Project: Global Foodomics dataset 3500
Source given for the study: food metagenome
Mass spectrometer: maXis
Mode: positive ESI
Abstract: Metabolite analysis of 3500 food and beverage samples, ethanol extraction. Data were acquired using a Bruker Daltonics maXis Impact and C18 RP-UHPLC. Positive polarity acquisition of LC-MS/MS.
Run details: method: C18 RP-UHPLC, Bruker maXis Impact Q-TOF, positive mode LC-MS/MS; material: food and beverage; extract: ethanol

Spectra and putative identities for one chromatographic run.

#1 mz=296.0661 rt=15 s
71.0742 (4);
86.0963 (28) C5H12N+;
104.1070 (100) C5H14NO+ choline;
132.0748 (12);
148.0014 (7);
152.0263 (4);
159.0301 (4);
170.0330 (11);
236.9909 (31);
296.0666 (14) C8H20KNO6P+ (precursor)
Annotation: Best structure, with high confidence: Glycero-3-phosphocholine, C[N+](C)(C)CCOP(=O)([O-])OCC(O)CO (C8H20NO6P, [M+K]+).
Ranked candidates for C8H20NO6P [M+K]+: Glycero-3-phosphocholine, C[N+](C)(C)CCOP(=O)([O-])OCC(O)CO: 93%; none of these: 7%

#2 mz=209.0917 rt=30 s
91.0545 (7) C7H7+;
94.0652 (19) C6H8N+;
118.0641 (57) C8H8N+ (C2H5NO3 lost);
120.0439 (35) C7H6NO+ (C3H7NO2 lost);
128.0502 (6) C9H6N+ (CH7NO3 lost);
132.0439 (25) C8H6NO+ (C2H7NO2 lost);
136.0751 (20) C8H10NO+ (C2H3NO2 lost);
146.0592 (100) C9H8NO+ (CH5NO2 lost);
147.0623 (6);
174.0546 (17) C10H8NO2+ (H2O + NH3 lost)
Annotation: Putatively Kynurenine (C10H12N2O3, [M+H]+): c1ccc(N)c(C(=O)CC(N)C(=O)O)c1. (Organooxygen compounds)

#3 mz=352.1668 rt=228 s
103.0539 (5) C8H7+;
120.0806 (100) C8H10N+ phenylalanine immonium;
121.0843 (9);
144.0804 (4);
146.0597 (27) C9H8NO+;
159.0931 (8);
170.0608 (4);
188.0700 (76) C11H10NO2+;
189.0736 (12);
205.0964 (12) C11H13N2O2+
Annotation: Neutral formula C20H21N3O3 ([M+H]+); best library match H-phe-trp-oh, SMILES NC(Cc1ccccc1)C(=O)NC(Cc1c[nH]c2ccccc12)C(=O)O.

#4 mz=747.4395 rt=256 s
120.0809 (12) C8H10N+;
260.1960 (15) C12H26N3O3+;
261.1228 (17) C14H17N2O3+;
276.1338 (8) C14H18N3O3+;
332.1592 (32);
389.1821 (60);
390.1849 (15);
416.2861 (10) C19H38N5O5+;
488.2523 (16) C24H34N5O6+;
747.4413 (100) C36H59N8O9+ (precursor)
Annotation: Ion C36H59N8O9+, likely [M+H]+ of C36H58N8O9; structure open. Class: Polypeptides.

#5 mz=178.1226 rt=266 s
125.0200 (6);
130.0649 (8) C9H8N+ (C2H8O lost);
135.0032 (5);
144.0831 (8);
145.0871 (6);
148.0769 (64);
160.1124 (20) C11H14N+ (H2O lost);
162.0910 (100) C10H12NO+ (CH4 lost);
163.0982 (47) C10H13NO+•;
178.1215 (82) C11H16NO+ (precursor)
Annotation: Ion C11H16NO+, likely [M+H]+ of C11H15NO; structure open.

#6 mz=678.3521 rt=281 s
126.0207 (5);
208.0632 (4) C7H14NO4S+;
319.2415 (7) C24H31+;
337.2528 (32) C24H33O+;
338.2553 (7);
462.2679 (100) C22H40NO9+;
463.2704 (32);
464.2677 (6);
480.2777 (14);
481.2813 (5)
Annotation: Ion C32H56NO12S+, likely [M+H]+ of C32H55NO12S; structure open. Class: Steroids and steroid derivatives.
Ranked candidates for C32H55NO12S [M+H]+: CC(CCC(=O)NCCS(=O)(=O)O)C1CCC2C3C(O)CC4CC(OC5OC(CO)C(O)C(O)C5O)CCC4(C)C3CC(O)C12C: 43%; none of these: 57%

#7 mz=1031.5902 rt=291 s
337.2530 (10);
462.2679 (100);
463.2713 (29);
464.2692 (8) C22H42NO7S+;
480.2785 (53);
481.2815 (16);
498.2890 (39);
499.2923 (11);
516.2996 (16);
1031.5908 (11) C52H91N2O14S2+ (precursor)
Annotation: Ion formula C52H91N2O14S2+; adduct and structure open.

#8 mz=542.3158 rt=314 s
234.0801 (41) C9H16NO4S+;
253.1947 (100) C19H25+;
254.2010 (21);
271.2060 (22) C19H27O+;
307.2458 (17) C20H35S+;
335.2747 (18);
363.2714 (25) C23H39OS+;
488.2827 (90) C28H42NO4S+ (3 H2O lost);
489.2890 (24) C25H45O7S+ (C3H3N lost);
524.2390 (34)
Annotation: Ion formula C28H48NO7S+; adduct and structure open. Class: Steroids and steroid derivatives.

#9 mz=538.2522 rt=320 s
502.2311 (6);
503.2299 (2) C27H32N6O2P+ (H2FN lost);
504.2387 (1);
520.2388 (12);
521.2432 (5);
522.2388 (1);
526.2546 (1);
529.2483 (1);
529.7516 (1);
538.2516 (100) C27H34FN7O2P+ (precursor)
Annotation: Best formula C27H33FN7O2P as [M+H]+; not identified further.

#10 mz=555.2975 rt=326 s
399.3240 (6) C25H44NaO2+;
457.3317 (19) C27H46NaO4+ (H2O4S lost);
458.3334 (4);
475.3403 (100) C27H48NaO5+ (SO3 lost);
476.3433 (34);
477.3491 (4)
Annotation: Ion C27H48NaO8S+, likely [M+Na]+ of C27H48O8S; structure open. Class: Steroids and steroid derivatives.

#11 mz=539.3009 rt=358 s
131.0847 (3);
213.1646 (3);
383.3276 (4);
385.3375 (4);
441.3357 (100) C27H46NaO3+ (H2O4S lost);
442.3393 (25);
443.3357 (5);
459.3446 (53) C27H48NaO4+ (SO3 lost);
460.3506 (14);
504.3150 (6)
Annotation: Ion C27H48NaO7S+, likely [M+Na]+ of C27H48O7S; structure open. Class: Steroids and steroid derivatives.

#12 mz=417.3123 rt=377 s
91.0550 (4);
107.0845 (11) C8H11+;
115.0858 (14) C5H11N2O+;
116.0708 (12) C5H10NO2+;
117.0678 (5);
119.0855 (100) C9H11+;
120.0888 (12);
133.0991 (3);
135.0804 (25) C9H11O+;
400.2821 (6) C25H38NO3+ (NH3 lost)
Annotation: Tentative composition C25H41N2O3+.

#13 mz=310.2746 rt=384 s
79.0559 (17);
81.0702 (100) C6H9+;
95.0855 (56) C7H11+;
105.0712 (15);
109.1021 (31) C8H13+;
121.1011 (16) C9H13+;
131.0846 (19) C10H11+;
133.1018 (17) C10H13+;
145.1021 (24) C11H13+;
292.2629 (26) C19H34NO+ (H2O lost)
Annotation: Ion formula C19H36NO2+; adduct and structure open.

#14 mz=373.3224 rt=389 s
72.0822 (21);
91.0536 (15) C7H7+;
93.0712 (12);
105.0698 (15) C8H9+;
119.0841 (12);
131.0847 (13) C10H11+;
133.1001 (15) C10H13+;
356.2949 (100) C24H38NO+ (NH3 lost);
357.2987 (23);
373.3203 (26) C24H41N2O+ (precursor)
Annotation: C24H40N2O, [M+H]+: FA 20:5 amide of putrescine or an isomer (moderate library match). The chain is known only by its carbons and double bonds. (N-acyl amide)

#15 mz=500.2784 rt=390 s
107.0866 (13) C8H11+;
129.0525 (11);
131.0858 (20) C10H11+;
145.1017 (15) C11H13+;
159.1153 (12);
201.1637 (11) C15H21+;
328.2641 (34) C22H34NO+;
330.2779 (19) C22H36NO+;
359.2593 (100) C23H35O3+;
360.2618 (28)
Annotation: Ion formula C25H43NO7P+; adduct and structure open. Class: Glycerophospholipids.

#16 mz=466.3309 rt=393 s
86.0972 (13) C5H12N+;
104.1074 (86) C5H14NO+;
105.1106 (6);
124.9998 (34) C2H6O4P+;
166.0630 (3);
184.0735 (100) C5H15NO4P+;
185.0766 (6);
199.0378 (2);
466.3308 (63) C23H49NO6P+ (precursor)
Annotation: Ion C23H49NO6P+, likely [M+H]+ of C23H48NO6P; structure open. Class: Glycerophospholipids.

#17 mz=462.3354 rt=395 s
86.0977 (5);
104.1074 (49) C5H14NO+;
124.9996 (19) C2H6O4P+;
184.0728 (100) C5H15NO4P+;
185.0770 (6);
462.3320 (3) C24H49NO5P+ (precursor)
Annotation: Ion formula C24H49NO5P+; adduct and structure open.

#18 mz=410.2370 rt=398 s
126.0216 (100) C2H8NO3S+;
131.0856 (29) C10H11+;
133.1009 (26) C10H13+;
145.1008 (24) C11H13+;
147.1169 (21) C11H15+;
159.1172 (21) C12H15+;
173.1323 (23) C13H17+;
187.1473 (24) C14H19+;
267.2117 (24) C20H27+;
285.2211 (37) C20H29O+
Annotation: Lipid FA 20:5 amide of taurine (C22H35NO4S, [M+H]+), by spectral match. The chain is known only by its carbons and double bonds.

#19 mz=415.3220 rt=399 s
133.0645 (39);
145.1003 (19) C11H13+;
147.1167 (12) C11H15+;
159.1172 (17) C12H15+;
213.1640 (18) C16H21+;
227.1792 (14) C17H23+;
254.2027 (12) C19H26+•;
255.2101 (16) C19H27+;
397.3113 (100) C27H41O2+ (H2O lost);
398.3139 (28)
Annotation: Level 2: trihydroxycholestanoic acid | C27H46O5 | [M+H-2H2O]+ | CC(CCCC(C)C1CCC2C3C(O)CC4CC(O)CCC4(C)C3CC(O)C12C)C(=O)O

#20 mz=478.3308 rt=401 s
86.0974 (6) C5H12N+;
104.1075 (48) C5H14NO+;
124.9993 (25) C2H6O4P+;
170.0937 (14) C5H17NO3P+;
184.0738 (100) C5H15NO4P+;
241.1284 (18);
337.2766 (16);
338.2787 (8);
448.1821 (23);
478.3316 (23) C24H49NO6P+ (precursor)
Annotation: Ion formula C24H49NO6P+; adduct and structure open. Class: Glycerophospholipids.

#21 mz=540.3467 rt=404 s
86.0972 (8) C5H12N+;
104.1073 (76) C5H14NO+;
105.1098 (6);
125.0000 (18) C2H6O4P+;
166.0623 (2);
184.0736 (100) C5H15NO4P+;
185.0761 (5);
540.3470 (57) C29H51NO6P+ (precursor)
Annotation: Level 3: related to LPC 22:6, with -CO (-27.9949 Da). (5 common, 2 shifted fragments) That gives C29H50NO6P ([M+H]+). Treat the relationship as a lead only.

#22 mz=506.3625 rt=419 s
86.0981 (7);
104.1077 (87) C5H14NO+;
105.1087 (5);
124.9992 (30) C2H6O4P+;
184.0735 (100) C5H15NO4P+;
185.0770 (13);
313.2743 (5) C19H37O3+;
363.2966 (6);
504.3442 (9);
506.3623 (55) C26H53NO6P+ (precursor)
Annotation: [M+H]+ of LPC O-18:2, C26H52NO6P.

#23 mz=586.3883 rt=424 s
86.0965 (5) C5H12N+;
104.1074 (71) C5H14NO+;
105.1110 (5);
124.9996 (9) C2H6O4P+;
181.0261 (3) C5H10O5P+;
184.0734 (64) C5H15NO4P+;
185.0768 (4);
327.2877 (2);
586.3889 (100) C31H57NO7P+ (precursor)
Annotation: [M+H]+ of LPC 23:4, C31H56NO7P (rule-based lipid annotation).

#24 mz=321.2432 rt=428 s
109.0643 (3);
122.0724 (3);
123.0801 (2);
151.1118 (100) C10H15O+;
152.1154 (11);
165.1271 (3);
321.2441 (13) C20H33O3+ (precursor)
Annotation: Ion C20H33O3+, likely [M+H]+ of C20H32O3; structure open.
Ranked candidates for C20H32O3 [M+H]+: 11-(3,4-dimethyl-5-propylfuran-2-yl)undec-10-enoic acid, CCCc1oc(C=CCCCCCCCCC(=O)O)c(C)c1C: 42%; none of these: 58%

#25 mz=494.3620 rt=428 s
86.0977 (10);
104.1073 (93) C5H14NO+;
105.1107 (6);
124.9998 (27) C2H6O4P+;
184.0734 (100) C5H15NO4P+;
185.0767 (5);
199.0365 (3);
494.3623 (83) C25H53NO6P+ (precursor)
Annotation: [M+H]+ of LPC O-17:1, C25H52NO6P.

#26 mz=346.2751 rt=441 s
91.0539 (53) C7H7+;
93.0710 (35) C7H9+;
105.0704 (50) C8H9+;
107.0859 (34) C8H11+;
117.0702 (55) C9H9+;
119.0855 (63) C9H11+;
131.0851 (100) C10H11+;
133.1013 (58) C10H13+;
145.1009 (71) C11H13+;
159.1173 (43) C12H15+
Annotation: Ion formula C22H36NO2+; adduct and structure open.

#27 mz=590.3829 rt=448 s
86.0970 (3);
104.1075 (19) C5H14NO+;
125.0000 (4) C2H6O4P+;
184.0741 (100) C5H15NO4P+;
185.0768 (6);
258.1039 (4);
333.2813 (3);
407.3229 (2);
572.3744 (5) C30H55NO7P+ (H2O lost);
590.3829 (37) C30H57NO8P+ (precursor)
Annotation: Ion C30H57NO8P+, likely [M+H]+ of C30H56NO8P; structure open.
Ranked candidates for C30H56NO8P [M+H]+: CCCCCc1oc(CCCCCCCCCCC(=O)OCC(O)COP(=O)([O-])OCC[N+](C)(C)C)c(C)c1C (in silico): 13%; CCCCCc1oc(CCCCCCCCCCC(=O)OC(CO)COP(=O)([O-])OCC[N+](C)(C)C)c(C)c1C (in silico): 7%; none of these: 80%

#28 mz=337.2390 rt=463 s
109.0655 (5) C7H9O+;
165.0908 (60) C10H13O2+;
184.0732 (7);
193.1208 (6);
263.2003 (100) C17H27O2+ (C3H6O2 lost);
264.2051 (16);
319.2261 (20) C20H31O3+ (H2O lost);
320.2350 (6)
Annotation: Ion formula C20H33O4+; adduct and structure open.

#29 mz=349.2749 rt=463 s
109.0650 (5) C7H9O+;
123.0804 (11) C8H11O+;
135.0801 (2);
179.1432 (100) C12H19O+;
180.1461 (12);
193.1584 (3);
293.2111 (3);
331.2635 (3);
349.2741 (24) C22H37O3+ (precursor)
Annotation: Ion formula C22H37O3+; adduct and structure open.

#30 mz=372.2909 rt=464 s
91.0550 (72) C7H7+;
93.0702 (54) C7H9+;
105.0698 (53) C8H9+;
117.0703 (66) C9H9+;
119.0862 (72) C9H11+;
131.0853 (90) C10H11+;
133.1000 (70);
143.0849 (70) C11H11+;
145.1011 (100) C11H13+;
171.1162 (55) C13H15+
Annotation: Ion formula C24H38NO2+; adduct and structure open.

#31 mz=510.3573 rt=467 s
104.1071 (12) C5H14NO+;
173.0220 (4);
184.0735 (8) C5H15NO4P+;
216.0618 (5) C5H15NO6P+;
338.3430 (33) C22H44NO+;
339.3472 (7);
367.3224 (5) C23H43O3+;
369.3372 (100) C23H45O3+;
370.3413 (23);
371.3415 (5)
Annotation: Ion formula C25H53NO7P+; adduct and structure open. Class: Glycerophospholipids.

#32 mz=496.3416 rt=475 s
85.1012 (4);
116.0700 (3);
155.0123 (5);
173.0222 (3);
321.3371 (3);
324.3292 (18);
325.3298 (4);
355.3224 (100) C22H43O3+;
356.3254 (29);
357.3339 (3)
Annotation: Lipid: LPE 19:0 (C24H50NO7P, [M+H]+).

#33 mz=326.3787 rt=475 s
109.1020 (1);
121.1013 (1);
184.2055 (2) C12H26N+;
186.2216 (23) C12H28N+;
187.2233 (2);
326.3796 (100) C22H48N+ (precursor)
Annotation: Ion formula C22H48N+; adduct and structure open. Class: Organonitrogen compounds.

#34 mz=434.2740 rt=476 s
104.0532 (58) C4H10NS+;
117.0692 (21) C9H9+;
119.0871 (20);
131.0854 (40) C10H11+;
133.0315 (72) C5H9O2S+;
133.1015 (22) C10H13+;
145.1012 (40) C11H13+;
150.0583 (100) C5H12NO2S+;
201.1640 (20) C15H21+;
386.2692 (20) C24H36NO3+ (CH4S lost)
Annotation: Lipid FA 20:5 amide of methionine (C25H39NO3S, [M+H]+), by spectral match. Compound class: N-acyl amide.

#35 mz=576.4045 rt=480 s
86.0975 (3);
104.1067 (25) C5H14NO+;
125.0011 (3);
184.0735 (100) C5H15NO4P+;
185.0776 (8);
258.1060 (4);
393.3338 (4);
558.3914 (7) C30H57NO6P+ (H2O lost);
576.4048 (38) C30H59NO7P+ (precursor)
Annotation: lysophosphatidylcholine; LPC 22:2; C30H58NO7P; [M+H]+.

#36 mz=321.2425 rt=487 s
93.0692 (6) C7H9+;
107.0837 (7);
135.0801 (26) C9H11O+;
137.0933 (6);
149.0933 (11);
150.1002 (6);
151.1124 (24) C10H15O+;
261.2244 (8);
303.2305 (14) C20H31O2+ (H2O lost);
321.2435 (100) C20H33O3+ (precursor)
Annotation: Ion formula C20H33O3+; adduct and structure open.
Ranked candidates for C20H32O3 [M+H]+: 12,15-Epoxy-13,14-dimethyloctadeca-12,14,16-trienoic acid, CC=Cc1oc(CCCCCCCCCCC(=O)O)c(C)c1C: 44%; 6-Oxocativic acid, CC1=CC(=O)C2C(C)(C)CCCC2(C)C1CCC(C)CC(=O)O: 7%; none of these: 49%

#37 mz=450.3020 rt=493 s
117.0706 (6) C9H9+;
119.0862 (8) C9H11+;
120.0810 (100) C8H10N+;
121.0845 (8);
131.0866 (11) C10H11+;
133.1014 (6) C10H13+;
145.1013 (9) C11H13+;
159.1174 (7) C12H15+;
166.0867 (39) C9H12NO2+;
201.1646 (6) C15H21+
Annotation: FA 20:5 amide of phenylalanine, C29H39NO3, [M+H]+ (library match). The chain is known only by its carbons and double bonds.

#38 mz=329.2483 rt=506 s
105.0703 (38) C8H9+;
119.0860 (56) C9H11+;
131.0856 (70) C10H11+;
133.1012 (63) C10H13+;
145.1013 (67) C11H13+;
147.1169 (54) C11H15+;
159.1170 (46) C12H15+;
161.1335 (37) C12H17+;
173.1326 (40) C13H17+;
329.2480 (100) C22H33O2+ (precursor)
Annotation: [M+H]+ of FA 22:6, C22H32O2; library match, given at the level the spectrum supports. (fatty acid)
